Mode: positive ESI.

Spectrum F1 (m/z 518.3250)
| 104.1055 | 48.9 |
| 109.0620 | 3.8 |
| 146.9829 | 35.0 | (C4H4O4P+)
| 164.9923 | 6.2 | (C2H7NaO5P+)
| 165.0606 | 3.7 |
| 171.1100 | 3.6 |
| 176.9908 | 3.8 |
| 184.0748 | 5.0 | (C12H10NO+)
| 240.1003 | 6.5 |
| 313.2763 | 26.1 | (C22H35N+•)
| 314.2792 | 7.0 |
| 415.2266 | 5.3 |
| 419.1732 | 5.0 |
| 459.2476 | 100.0 | (C21H41NaO7P+)
| 460.2531 | 27.3 |
| 461.2552 | 9.1 |
| 473.1897 | 4.0 |
| 478.3234 | 5.1 |
| 518.3201 | 3.7 | (C24H50NNaO7P+ precursor)
What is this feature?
Lipid LPC 16:0 (C24H50NO7P, [M+Na]+); chains and positions are not fixed. tR 7.1 min.

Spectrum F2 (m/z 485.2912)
| 98.9817 | 6.7 |
| 148.9991 | 5.1 | (C4H6O4P+)
| 155.0089 | 5.6 |
| 173.0238 | 5.4 |
| 313.2738 | 100.0 | (C19H37O3+)
| 314.2782 | 24.8 |
| 315.2811 | 3.3 |
| 335.2586 | 3.6 |
| 419.1787 | 14.1 |
| 437.1944 | 7.3 |
| 483.2403 | 4.7 |
Best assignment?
Lipid LPG 16:0 (C22H45O9P, [M+H]+); chains and positions are not fixed. tR 7.1 min.

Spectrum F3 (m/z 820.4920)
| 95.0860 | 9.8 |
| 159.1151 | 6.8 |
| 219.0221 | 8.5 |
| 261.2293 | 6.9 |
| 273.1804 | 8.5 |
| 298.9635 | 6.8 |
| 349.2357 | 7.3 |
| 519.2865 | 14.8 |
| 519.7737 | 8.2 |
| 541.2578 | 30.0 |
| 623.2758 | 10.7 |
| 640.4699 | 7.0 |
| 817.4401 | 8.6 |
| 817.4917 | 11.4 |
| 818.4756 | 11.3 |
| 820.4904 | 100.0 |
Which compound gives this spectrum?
Unknown. tR 8.3 min.

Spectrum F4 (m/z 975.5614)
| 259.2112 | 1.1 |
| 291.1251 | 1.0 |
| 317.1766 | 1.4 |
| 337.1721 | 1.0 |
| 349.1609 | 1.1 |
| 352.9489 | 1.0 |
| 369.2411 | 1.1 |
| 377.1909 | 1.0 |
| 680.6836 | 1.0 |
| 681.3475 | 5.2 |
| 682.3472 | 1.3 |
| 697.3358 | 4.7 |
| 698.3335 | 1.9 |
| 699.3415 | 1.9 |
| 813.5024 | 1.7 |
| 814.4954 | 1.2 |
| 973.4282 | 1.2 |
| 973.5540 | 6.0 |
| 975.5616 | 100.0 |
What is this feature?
Unknown. tR 10.8 min.

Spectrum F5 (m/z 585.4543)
| 93.0696 | 15.4 | (C7H9+)
| 95.0847 | 20.0 | (C7H11+)
| 107.0846 | 18.7 | (C8H11+)
| 109.0998 | 31.9 |
| 119.0828 | 19.1 |
| 121.0998 | 34.6 |
| 131.0839 | 15.2 |
| 133.0994 | 33.4 |
| 135.1158 | 35.6 | (C10H15+)
| 145.1004 | 26.5 | (C11H13+)
| 147.1171 | 22.6 | (C11H15+)
| 149.1320 | 15.1 | (C11H17+)
| 159.1153 | 26.5 | (C12H15+)
| 161.1328 | 20.2 | (C12H17+)
| 163.1464 | 16.9 |
| 171.1158 | 18.8 | (C13H15+)
| 173.1313 | 25.0 | (C13H17+)
| 175.1486 | 27.7 | (C13H19+)
| 185.1338 | 16.8 |
| 187.1477 | 16.0 | (C14H19+)
| 189.1629 | 13.0 | (C14H21+)
| 199.1468 | 16.8 | (C15H19+)
| 213.1634 | 17.0 | (C16H21+)
| 215.1792 | 25.4 | (C16H23+)
| 231.1754 | 16.4 |
| 233.1897 | 15.5 | (C16H25O+)
| 259.2062 | 17.4 | (C18H27O+)
| 261.2201 | 33.1 | (C18H29O+)
| 307.2272 | 32.8 | (C19H31O3+)
| 309.2424 | 13.3 | (C19H33O3+)
| 335.2570 | 32.3 | (C21H35O3+)
| 493.4040 | 13.0 | (C34H53O2+)
| 511.4166 | 10.7 |
| 567.4385 | 24.3 | (C37H59O4+)
| 568.4421 | 15.9 |
| 585.4507 | 100.0 | (C37H61O5+ precursor)
What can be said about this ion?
Tentative composition C37H61O5+. tR 12.3 min.

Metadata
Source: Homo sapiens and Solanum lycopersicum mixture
Acquired on: maXis
Sample metadata: material: mixture of human serum (NIST SRM 1950), human fecal extracts and tomato seedling extract; extract: 70/30 methanol/water, SPE Oasis HLB; serum percent: 0
Study: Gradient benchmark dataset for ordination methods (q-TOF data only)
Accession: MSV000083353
